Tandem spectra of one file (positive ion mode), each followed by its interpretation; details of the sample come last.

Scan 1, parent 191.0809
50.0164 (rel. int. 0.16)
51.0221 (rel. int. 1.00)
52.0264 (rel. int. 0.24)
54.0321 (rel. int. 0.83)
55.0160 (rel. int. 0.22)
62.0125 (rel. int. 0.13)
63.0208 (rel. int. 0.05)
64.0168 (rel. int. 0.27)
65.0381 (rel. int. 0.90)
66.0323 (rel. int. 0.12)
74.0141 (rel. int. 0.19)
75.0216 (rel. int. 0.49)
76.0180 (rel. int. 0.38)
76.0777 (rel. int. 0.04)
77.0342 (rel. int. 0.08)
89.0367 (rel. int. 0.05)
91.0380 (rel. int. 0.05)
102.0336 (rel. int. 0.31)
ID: Ion C10H11N2O2+, likely [M+H]+ of C10H10N2O2; structure open. Confidence 0.91. tR 1.1 min.
Fragment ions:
51.0221 C4H3+
54.0321 C3H4N+
55.0160 C3H3O+
64.0168 C4H2N+
65.0381 C5H5+
66.0323 C4H4N+
89.0367 C7H5+
102.0336 C7H4N+ (loss of C3H7NO2)

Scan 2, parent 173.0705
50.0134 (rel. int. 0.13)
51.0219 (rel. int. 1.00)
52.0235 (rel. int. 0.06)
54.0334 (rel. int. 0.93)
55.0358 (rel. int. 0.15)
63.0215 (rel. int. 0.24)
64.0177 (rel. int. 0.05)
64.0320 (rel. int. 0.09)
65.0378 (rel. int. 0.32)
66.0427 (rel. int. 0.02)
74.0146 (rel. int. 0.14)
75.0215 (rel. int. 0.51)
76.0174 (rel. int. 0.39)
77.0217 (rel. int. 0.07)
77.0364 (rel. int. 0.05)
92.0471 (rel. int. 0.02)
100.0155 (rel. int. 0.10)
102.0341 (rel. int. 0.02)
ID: Ion C10H9N2O+, likely [M+H]+ of C10H8N2O; structure open. Confidence 0.85. tR 1.1 min.
Fragment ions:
51.0219 C4H3+
54.0334 C3H4N+
63.0215 C5H3+
64.0177 C4H2N+
65.0378 C5H5+

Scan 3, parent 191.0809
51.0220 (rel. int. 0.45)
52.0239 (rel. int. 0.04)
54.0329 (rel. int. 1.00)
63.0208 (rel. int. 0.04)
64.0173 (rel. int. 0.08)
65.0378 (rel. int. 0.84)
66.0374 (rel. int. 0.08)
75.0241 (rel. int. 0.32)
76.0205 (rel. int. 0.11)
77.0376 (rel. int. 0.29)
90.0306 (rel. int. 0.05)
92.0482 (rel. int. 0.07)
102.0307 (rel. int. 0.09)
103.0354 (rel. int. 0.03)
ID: Ion C10H11N2O2+, likely [M+H]+ of C10H10N2O2; structure open. Confidence 0.92. tR 1.1 min.
Fragment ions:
51.0220 C4H3+
54.0329 C3H4N+
64.0173 C4H2N+
65.0378 C5H5+
77.0376 C6H5+
92.0482 C6H6N+ (loss of C4H5NO2)

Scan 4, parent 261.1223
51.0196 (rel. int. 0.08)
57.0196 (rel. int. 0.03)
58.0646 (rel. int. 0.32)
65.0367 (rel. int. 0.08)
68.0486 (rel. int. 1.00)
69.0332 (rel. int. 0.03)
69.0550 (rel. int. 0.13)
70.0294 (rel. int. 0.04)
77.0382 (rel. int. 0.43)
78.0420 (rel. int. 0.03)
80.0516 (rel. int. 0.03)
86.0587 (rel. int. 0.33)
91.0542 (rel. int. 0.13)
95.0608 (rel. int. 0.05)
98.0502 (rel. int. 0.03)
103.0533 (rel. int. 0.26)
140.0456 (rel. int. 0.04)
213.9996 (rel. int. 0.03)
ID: Ion C14H17N2O3+, likely [M+H]+ of C14H16N2O3; structure open. Confidence 0.98. tR 1.1 min.
Candidates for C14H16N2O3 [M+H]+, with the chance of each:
cyclo(Phe-4-Hyp), O=C1C(Cc2ccccc2)N=C(O)C2CC(O)CN12, p=34%
cyclo(-L-Phe-D-6-Hyp), O=C1C(Cc2ccccc2)N=C(O)C2(O)CCCN12, p=7%
CC12CCC(=O)N1C(Cc1ccccc1)C(=O)N2O, p=6%
O=C1NC(Cc2ccccc2)C(=O)N2CCC(O)C12, p=5%
not listed, p=48%
Fragment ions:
58.0646 C3H8N+
68.0486 C4H6N+
77.0382 C6H5+
86.0587 C4H8NO+
91.0542 C7H7+
95.0608 C5H7N2+
103.0533 C8H7+

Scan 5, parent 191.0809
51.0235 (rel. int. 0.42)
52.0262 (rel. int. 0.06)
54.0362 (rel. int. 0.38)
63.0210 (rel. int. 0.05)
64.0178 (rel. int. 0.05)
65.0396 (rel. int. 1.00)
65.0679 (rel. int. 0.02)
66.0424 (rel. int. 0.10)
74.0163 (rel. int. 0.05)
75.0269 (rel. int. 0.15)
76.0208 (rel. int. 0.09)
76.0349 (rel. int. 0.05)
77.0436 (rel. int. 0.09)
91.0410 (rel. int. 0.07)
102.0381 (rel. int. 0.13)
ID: Ion formula C10H11N2O2+; adduct and structure open. This ion alone may not settle the call. Confidence 0.94. tR 1.1 min.
Fragment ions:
51.0235 C4H3+
64.0178 C4H2N+
65.0396 C5H5+

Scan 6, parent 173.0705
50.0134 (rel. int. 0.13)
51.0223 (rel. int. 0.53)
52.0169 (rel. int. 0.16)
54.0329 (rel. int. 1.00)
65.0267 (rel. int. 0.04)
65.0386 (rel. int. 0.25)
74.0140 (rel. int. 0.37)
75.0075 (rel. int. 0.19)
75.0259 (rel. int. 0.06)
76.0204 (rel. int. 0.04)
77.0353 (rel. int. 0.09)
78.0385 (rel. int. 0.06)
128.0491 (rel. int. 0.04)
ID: Ion C10H9N2O+, likely [M+H]+ of C10H8N2O; structure open. Confidence 0.84. tR 1.1 min.
Fragment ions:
51.0223 C4H3+
52.0169 C3H2N+
54.0329 C3H4N+
65.0386 C5H5+

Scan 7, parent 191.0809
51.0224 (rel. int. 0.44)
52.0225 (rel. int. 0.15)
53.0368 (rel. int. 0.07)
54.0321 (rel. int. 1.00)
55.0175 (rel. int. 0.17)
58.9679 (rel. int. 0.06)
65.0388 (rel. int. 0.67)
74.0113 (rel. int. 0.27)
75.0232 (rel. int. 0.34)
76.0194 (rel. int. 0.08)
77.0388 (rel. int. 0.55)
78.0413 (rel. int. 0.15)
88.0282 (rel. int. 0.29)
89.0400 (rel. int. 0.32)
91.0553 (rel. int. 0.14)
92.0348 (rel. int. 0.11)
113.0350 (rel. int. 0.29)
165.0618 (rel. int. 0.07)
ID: Ion C10H11N2O2+, likely [M+H]+ of C10H10N2O2; structure open. Confidence 0.88. tR 1.2 min.
Fragment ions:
51.0224 C4H3+
53.0368 C4H5+
54.0321 C3H4N+
55.0175 C3H3O+
65.0388 C5H5+
77.0388 C6H5+
91.0553 C7H7+
113.0350 C4H5N2O2+ (loss of C6H6)

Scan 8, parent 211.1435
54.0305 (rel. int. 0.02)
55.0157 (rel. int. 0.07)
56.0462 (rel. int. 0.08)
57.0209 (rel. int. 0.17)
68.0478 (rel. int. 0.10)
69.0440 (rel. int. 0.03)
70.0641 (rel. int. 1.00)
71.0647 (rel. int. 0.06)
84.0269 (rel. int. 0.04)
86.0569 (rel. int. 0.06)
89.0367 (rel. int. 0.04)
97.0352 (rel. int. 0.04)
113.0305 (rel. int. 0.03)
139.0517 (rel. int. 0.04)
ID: Ion C11H19N2O2+, likely [M+H]+ of C11H18N2O2; structure open. Confidence 0.91. tR 1.2 min.
Candidates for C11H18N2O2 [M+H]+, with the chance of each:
Cyclo(proline-leucine), CC(C)CC1NC(=O)C2CCCN2C1=O, p=48%
not listed, p=52%
Fragment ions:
68.0478 C4H6N+
70.0641 C4H8N+

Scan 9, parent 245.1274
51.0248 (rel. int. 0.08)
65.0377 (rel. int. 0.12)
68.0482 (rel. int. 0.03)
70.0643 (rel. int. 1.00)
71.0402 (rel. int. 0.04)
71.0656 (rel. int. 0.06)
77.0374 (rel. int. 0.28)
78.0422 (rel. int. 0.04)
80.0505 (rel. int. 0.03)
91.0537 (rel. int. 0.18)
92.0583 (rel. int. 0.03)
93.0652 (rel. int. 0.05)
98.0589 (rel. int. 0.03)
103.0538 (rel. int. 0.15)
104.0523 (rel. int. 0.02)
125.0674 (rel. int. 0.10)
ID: Ion formula C14H17N2O2+; adduct and structure open. Confidence 1.00. tR 1.3 min.
Fragment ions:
65.0377 C5H5+
70.0643 C4H8N+
77.0374 C6H5+
91.0537 C7H7+
93.0652 C2H9N2O2+
103.0538 C8H7+

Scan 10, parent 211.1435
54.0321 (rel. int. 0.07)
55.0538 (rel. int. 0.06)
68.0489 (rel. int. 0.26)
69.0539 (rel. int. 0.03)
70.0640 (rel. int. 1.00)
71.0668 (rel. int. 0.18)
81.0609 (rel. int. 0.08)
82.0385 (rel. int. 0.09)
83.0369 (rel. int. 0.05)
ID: Ion C11H19N2O2+, likely [M+H]+ of C11H18N2O2; structure open. Confidence 0.95. tR 1.3 min.
Candidates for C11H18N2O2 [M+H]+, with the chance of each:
Cyclo(proline-leucine), CC(C)CC1NC(=O)C2CCCN2C1=O, p=49%
not listed, p=51%
Fragment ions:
54.0321 C3H4N+
55.0538 C4H7+
68.0489 C4H6N+
70.0640 C4H8N+

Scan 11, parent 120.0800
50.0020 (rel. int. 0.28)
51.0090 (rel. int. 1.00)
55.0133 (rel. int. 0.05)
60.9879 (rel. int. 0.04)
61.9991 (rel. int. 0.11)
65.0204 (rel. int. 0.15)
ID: Ion formula C8H10N+; adduct and structure open. Possibly formed in the source. Confidence 0.99. tR 1.3 min.
Fragment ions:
50.0020 C3N+ (loss of C5H10)

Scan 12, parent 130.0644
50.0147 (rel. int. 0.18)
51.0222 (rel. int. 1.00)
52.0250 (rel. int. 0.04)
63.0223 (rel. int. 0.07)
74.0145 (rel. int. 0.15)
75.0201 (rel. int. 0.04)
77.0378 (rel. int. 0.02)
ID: Putatively Quinoline (C9H7N, [M+H]+): c12ccccc1cccn2 Isomers are not excluded. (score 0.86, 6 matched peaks). tR 1.4 min.
Fragment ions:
51.0222 C4H3+ (loss of C5H5N)
63.0223 C5H3+ (loss of C4H5N)
77.0378 C6H5+ phenyl

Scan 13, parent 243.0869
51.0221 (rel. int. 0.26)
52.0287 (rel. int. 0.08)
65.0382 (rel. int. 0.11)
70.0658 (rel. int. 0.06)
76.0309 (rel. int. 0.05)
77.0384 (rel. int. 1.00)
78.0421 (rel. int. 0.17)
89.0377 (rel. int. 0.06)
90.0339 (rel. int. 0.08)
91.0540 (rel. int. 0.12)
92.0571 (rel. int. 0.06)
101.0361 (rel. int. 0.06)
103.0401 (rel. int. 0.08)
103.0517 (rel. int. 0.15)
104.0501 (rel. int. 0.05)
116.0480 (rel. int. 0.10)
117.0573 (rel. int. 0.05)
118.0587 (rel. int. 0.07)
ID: [M+H]+ of C12H10N4O2. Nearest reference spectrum lumichrome, Cc1cc2nc3nc(O)nc(O)c3nc2cc1C; the fit is partial, so an isomer is as likely. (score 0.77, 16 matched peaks). tR 1.4 min.
Fragment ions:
51.0221 C4H3+
65.0382 C5H5+
77.0384 C6H5+
89.0377 C7H5+
90.0339 C6H4N+
91.0540 C7H7+
104.0501 C7H6N+
116.0480 C8H6N+

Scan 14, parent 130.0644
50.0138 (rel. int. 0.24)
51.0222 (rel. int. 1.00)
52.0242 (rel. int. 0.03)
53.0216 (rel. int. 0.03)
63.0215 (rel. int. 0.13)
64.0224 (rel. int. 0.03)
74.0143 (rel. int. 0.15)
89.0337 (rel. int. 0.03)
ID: Ion formula C9H8N+; adduct and structure open. Confidence 0.99. tR 1.4 min.
Fragment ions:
51.0222 C4H3+ (loss of C5H5N)
63.0215 C5H3+ (loss of C4H5N)

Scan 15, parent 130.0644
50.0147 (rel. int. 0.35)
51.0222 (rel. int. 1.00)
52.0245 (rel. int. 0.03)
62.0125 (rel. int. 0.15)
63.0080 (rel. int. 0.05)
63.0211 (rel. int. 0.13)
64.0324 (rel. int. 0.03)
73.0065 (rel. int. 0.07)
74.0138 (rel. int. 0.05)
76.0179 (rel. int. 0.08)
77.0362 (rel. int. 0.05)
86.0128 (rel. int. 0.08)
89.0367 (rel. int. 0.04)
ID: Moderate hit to Quinoline, c1ccc2ncccc2c1; C9H7N as [M+H]+. The formula is firmer than the structure. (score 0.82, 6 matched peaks). tR 1.4 min.
Fragment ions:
51.0222 C4H3+ (loss of C5H5N)
63.0211 C5H3+ (loss of C4H5N)

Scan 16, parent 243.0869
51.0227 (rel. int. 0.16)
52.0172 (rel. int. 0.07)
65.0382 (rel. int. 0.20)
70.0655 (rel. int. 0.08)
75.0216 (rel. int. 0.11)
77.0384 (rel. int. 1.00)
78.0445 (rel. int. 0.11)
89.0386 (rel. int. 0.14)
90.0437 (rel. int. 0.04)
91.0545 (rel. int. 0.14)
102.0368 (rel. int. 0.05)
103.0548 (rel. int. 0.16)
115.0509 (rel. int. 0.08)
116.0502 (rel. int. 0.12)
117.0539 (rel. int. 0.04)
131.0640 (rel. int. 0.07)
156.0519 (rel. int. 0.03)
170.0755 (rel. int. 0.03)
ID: Level 3: C12H10N4O2 | [M+H]+ | lumichrome or isomer | Cc1cc2nc3nc(O)nc(O)c3nc2cc1C. tR 1.4 min.
Fragment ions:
51.0227 C4H3+
52.0172 C3H2N+
65.0382 C5H5+
77.0384 C6H5+
89.0386 C7H5+
91.0545 C7H7+
103.0548 C8H7+
116.0502 C8H6N+

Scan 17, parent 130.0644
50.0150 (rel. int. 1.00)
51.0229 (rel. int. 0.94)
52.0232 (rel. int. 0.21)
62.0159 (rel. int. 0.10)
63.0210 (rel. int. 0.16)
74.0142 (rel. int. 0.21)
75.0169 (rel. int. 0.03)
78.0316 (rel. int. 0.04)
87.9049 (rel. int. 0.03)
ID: Level 2: Quinoline | C9H7N | [M+H]+ | c1ccc2ncccc2c1. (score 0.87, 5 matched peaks). tR 1.4 min.
Fragment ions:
51.0229 C4H3+ (loss of C5H5N)

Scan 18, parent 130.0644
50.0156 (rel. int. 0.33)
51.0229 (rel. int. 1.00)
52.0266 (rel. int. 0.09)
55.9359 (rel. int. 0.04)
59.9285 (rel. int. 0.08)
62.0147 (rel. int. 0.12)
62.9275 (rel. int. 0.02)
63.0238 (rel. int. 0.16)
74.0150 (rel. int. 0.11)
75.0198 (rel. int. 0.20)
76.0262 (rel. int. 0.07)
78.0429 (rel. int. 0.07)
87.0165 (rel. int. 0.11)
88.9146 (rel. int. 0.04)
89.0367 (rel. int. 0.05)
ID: Ion formula C9H8N+; adduct and structure open. Confidence 0.99. tR 1.4 min.
Fragment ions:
51.0229 C4H3+ (loss of C5H5N)
63.0238 C5H3+ (loss of C4H5N)
89.0367 C7H5+ (loss of C2H3N)

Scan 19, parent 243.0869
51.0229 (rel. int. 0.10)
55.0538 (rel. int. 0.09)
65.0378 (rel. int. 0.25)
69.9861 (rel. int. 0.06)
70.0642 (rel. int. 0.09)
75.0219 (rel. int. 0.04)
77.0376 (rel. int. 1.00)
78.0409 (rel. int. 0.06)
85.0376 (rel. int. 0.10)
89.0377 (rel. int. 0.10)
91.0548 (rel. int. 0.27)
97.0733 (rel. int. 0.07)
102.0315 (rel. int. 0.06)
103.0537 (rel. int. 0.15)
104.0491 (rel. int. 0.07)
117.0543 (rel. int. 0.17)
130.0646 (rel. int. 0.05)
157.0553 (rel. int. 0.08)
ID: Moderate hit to lumichrome, Cc1cc2nc3nc(O)nc(O)c3nc2cc1C; C12H10N4O2 as [M+H]+. The formula is firmer than the structure. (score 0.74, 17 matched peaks). tR 1.4 min.
Fragment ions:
51.0229 C4H3+
65.0378 C5H5+
77.0376 C6H5+
89.0377 C7H5+
91.0548 C7H7+
103.0537 C8H7+
104.0491 C7H6N+
130.0646 C9H8N+

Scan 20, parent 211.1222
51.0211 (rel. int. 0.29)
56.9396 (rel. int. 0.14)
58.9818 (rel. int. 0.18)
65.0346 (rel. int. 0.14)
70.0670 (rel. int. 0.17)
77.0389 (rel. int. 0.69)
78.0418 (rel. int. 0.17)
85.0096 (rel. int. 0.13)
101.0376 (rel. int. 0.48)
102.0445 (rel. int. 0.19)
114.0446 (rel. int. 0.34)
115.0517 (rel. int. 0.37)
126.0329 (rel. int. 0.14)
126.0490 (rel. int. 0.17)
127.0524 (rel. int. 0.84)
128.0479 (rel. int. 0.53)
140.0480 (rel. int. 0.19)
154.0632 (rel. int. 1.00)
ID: Ion C14H15N2+, likely [M+H]+ of C14H14N2; structure open. Confidence 0.92. tR 1.4 min.
Candidates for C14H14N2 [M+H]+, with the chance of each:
1-propyl-9H-pyrido[3,4-b]indole, CCCc1nccc2c1[nH]c1ccccc12, p=41%
not listed, p=59%
Fragment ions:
51.0211 C4H3+
77.0389 C6H5+
101.0376 C8H5+
127.0524 C10H7+ (loss of C4H8N2)
128.0479 C9H6N+ (loss of C5H9N)
140.0480 C10H6N+ (loss of C4H9N)
154.0632 C11H8N+ (loss of C3H7N)

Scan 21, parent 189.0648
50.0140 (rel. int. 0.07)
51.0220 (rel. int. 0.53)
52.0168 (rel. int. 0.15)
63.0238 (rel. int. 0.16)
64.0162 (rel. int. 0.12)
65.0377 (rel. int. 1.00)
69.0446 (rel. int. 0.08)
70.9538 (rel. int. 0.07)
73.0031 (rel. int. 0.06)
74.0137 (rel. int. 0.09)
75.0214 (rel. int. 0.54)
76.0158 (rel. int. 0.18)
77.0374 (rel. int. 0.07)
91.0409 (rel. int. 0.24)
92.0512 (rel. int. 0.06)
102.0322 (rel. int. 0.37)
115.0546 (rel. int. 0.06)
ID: Ion formula C10H9N2O2+; adduct and structure open. Confidence 1.00. tR 1.5 min.
Fragment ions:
51.0220 C4H3+
52.0168 C3H2N+
63.0238 C5H3+
65.0377 C5H5+
69.0446 C3H5N2+
77.0374 C6H5+
102.0322 C7H4N+ (loss of C3H5NO2)
115.0546 C9H7+ (loss of CH2N2O2)

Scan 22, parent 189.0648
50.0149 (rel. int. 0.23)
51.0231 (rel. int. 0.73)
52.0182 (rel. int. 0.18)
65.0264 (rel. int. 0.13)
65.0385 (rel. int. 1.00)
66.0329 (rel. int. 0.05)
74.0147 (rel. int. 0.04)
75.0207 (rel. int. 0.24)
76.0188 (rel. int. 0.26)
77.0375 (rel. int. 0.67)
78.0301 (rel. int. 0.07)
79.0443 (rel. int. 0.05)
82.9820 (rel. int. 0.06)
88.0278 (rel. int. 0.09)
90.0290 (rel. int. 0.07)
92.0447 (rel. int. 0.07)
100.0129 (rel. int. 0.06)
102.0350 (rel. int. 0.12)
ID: Ion formula C10H9N2O2+; adduct and structure open. Confidence 1.00. tR 1.5 min.
Fragment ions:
51.0231 C4H3+
52.0182 C3H2N+
65.0385 C5H5+
66.0329 C4H4N+
77.0375 C6H5+
102.0350 C7H4N+ (loss of C3H5NO2)

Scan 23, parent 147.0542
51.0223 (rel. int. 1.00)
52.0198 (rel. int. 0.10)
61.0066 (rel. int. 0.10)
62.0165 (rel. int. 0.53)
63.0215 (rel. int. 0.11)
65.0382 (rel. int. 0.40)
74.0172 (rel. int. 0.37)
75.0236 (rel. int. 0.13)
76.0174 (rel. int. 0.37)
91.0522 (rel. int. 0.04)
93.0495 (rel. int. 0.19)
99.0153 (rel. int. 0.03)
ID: Tentative composition C8H7N2O+. Confidence 0.81. tR 1.5 min.
Fragment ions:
51.0223 C4H3+ (loss of C4H4N2O)
65.0382 C5H5+ (loss of C3H2N2O)

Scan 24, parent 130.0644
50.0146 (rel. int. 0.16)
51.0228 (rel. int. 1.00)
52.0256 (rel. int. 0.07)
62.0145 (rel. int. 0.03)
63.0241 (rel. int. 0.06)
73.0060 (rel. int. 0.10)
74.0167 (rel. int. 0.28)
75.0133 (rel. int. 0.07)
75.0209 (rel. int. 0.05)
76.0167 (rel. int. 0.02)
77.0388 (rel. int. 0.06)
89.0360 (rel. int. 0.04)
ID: Tentative: Quinoline (C9H7N, [M+H]+), c1ccc2ncccc2c1, or a close isomer. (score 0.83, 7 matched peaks). tR 1.5 min.
Fragment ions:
51.0228 C4H3+ (loss of C5H5N)
63.0241 C5H3+ (loss of C4H5N)
77.0388 C6H5+ (loss of C3H3N)

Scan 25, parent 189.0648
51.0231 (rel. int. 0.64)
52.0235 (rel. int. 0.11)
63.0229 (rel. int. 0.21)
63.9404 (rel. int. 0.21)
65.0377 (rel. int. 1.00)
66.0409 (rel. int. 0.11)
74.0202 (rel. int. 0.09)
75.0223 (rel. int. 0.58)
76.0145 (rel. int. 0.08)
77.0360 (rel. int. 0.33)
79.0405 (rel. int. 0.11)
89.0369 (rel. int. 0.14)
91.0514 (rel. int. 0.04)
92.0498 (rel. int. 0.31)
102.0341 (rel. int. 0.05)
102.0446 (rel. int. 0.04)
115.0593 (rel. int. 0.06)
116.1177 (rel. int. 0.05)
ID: Ion C10H9N2O2+, likely [M+H]+ of C10H8N2O2; structure open. Confidence 0.96. tR 1.5 min.
Candidates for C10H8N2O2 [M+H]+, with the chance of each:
6-hydroxy-2-phenylpyridazin-3-one, O=c1ccc(O)nn1-c1ccccc1, p=18%
2-Acetyl-4(3H)-quinazolinone, CC(=O)c1nc2ccccc2c(=O)[nH]1, p=6%
not listed, p=76%
Fragment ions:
51.0231 C4H3+
63.0229 C5H3+
65.0377 C5H5+
89.0369 C7H5+
92.0498 C6H6N+ (loss of C4H3NO2)
102.0341 C7H4N+ (loss of C3H5NO2)

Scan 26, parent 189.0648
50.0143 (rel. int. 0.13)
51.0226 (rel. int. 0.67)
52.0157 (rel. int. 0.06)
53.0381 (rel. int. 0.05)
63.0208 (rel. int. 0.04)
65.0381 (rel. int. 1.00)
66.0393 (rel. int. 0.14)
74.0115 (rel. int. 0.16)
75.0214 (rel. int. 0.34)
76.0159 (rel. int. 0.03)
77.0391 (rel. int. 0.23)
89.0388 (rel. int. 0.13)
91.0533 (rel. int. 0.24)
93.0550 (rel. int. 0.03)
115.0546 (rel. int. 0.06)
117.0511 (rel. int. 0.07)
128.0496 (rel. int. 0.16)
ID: Ion formula C10H9N2O2+; adduct and structure open. Confidence 1.00. tR 1.5 min.
Fragment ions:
51.0226 C4H3+
53.0381 C4H5+
65.0381 C5H5+
77.0391 C6H5+
89.0388 C7H5+
91.0533 C7H7+ (loss of C3H2N2O2)
115.0546 C9H7+ (loss of CH2N2O2)
128.0496 C9H6N+ (loss of CH3NO2)

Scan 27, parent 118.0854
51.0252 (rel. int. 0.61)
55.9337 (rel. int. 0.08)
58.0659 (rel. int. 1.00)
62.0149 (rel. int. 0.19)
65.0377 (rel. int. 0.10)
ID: Ion formula C5H12NO2+; adduct and structure open. Confidence 0.93. tR 1.6 min.
Fragment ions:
58.0659 C3H8N+ (loss of C2H4O2)
65.0377 C5H5+ (loss of 2 H2O + NH3)

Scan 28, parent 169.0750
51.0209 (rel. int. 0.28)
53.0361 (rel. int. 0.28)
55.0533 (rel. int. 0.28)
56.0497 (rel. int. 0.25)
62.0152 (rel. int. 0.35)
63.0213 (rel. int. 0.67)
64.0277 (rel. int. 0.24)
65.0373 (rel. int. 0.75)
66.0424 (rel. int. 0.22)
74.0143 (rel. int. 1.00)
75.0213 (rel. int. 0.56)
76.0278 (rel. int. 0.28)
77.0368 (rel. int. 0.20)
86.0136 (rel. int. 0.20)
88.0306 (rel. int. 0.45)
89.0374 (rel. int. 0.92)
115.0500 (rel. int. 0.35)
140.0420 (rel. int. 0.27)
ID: Ion C11H9N2+, likely [M+H]+ of C11H8N2; structure open. Confidence 0.92. tR 1.7 min.
Candidates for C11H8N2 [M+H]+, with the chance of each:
Norharman, c1ccc2c(c1)[nH]c1cnccc12, p=49%
C1=Cc2c[nH]c3cccc(c23)C=N1, p=4%
not listed, p=47%
Fragment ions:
63.0213 C5H3+
65.0373 C5H5+
77.0368 C6H5+ (loss of C5H4N2)
89.0374 C7H5+ (loss of C4H4N2)

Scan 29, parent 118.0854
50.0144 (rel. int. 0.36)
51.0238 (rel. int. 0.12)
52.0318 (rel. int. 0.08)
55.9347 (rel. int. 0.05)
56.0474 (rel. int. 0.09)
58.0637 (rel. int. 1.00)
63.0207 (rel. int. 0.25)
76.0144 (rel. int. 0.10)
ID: Ion formula C5H12NO2+; adduct and structure open. Confidence 0.92. tR 1.7 min.
Fragment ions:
51.0238 C4H3+ (loss of CH9NO2)
58.0637 C3H8N+ (loss of C2H4O2)

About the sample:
Organism or sample type: Antarctic bacteria
Mass spectrometer: Agilent QTOF
Study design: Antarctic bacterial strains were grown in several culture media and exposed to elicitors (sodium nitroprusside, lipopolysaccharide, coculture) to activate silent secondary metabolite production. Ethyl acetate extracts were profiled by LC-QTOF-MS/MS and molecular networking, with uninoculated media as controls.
Sample metadata: medium: M1
Study: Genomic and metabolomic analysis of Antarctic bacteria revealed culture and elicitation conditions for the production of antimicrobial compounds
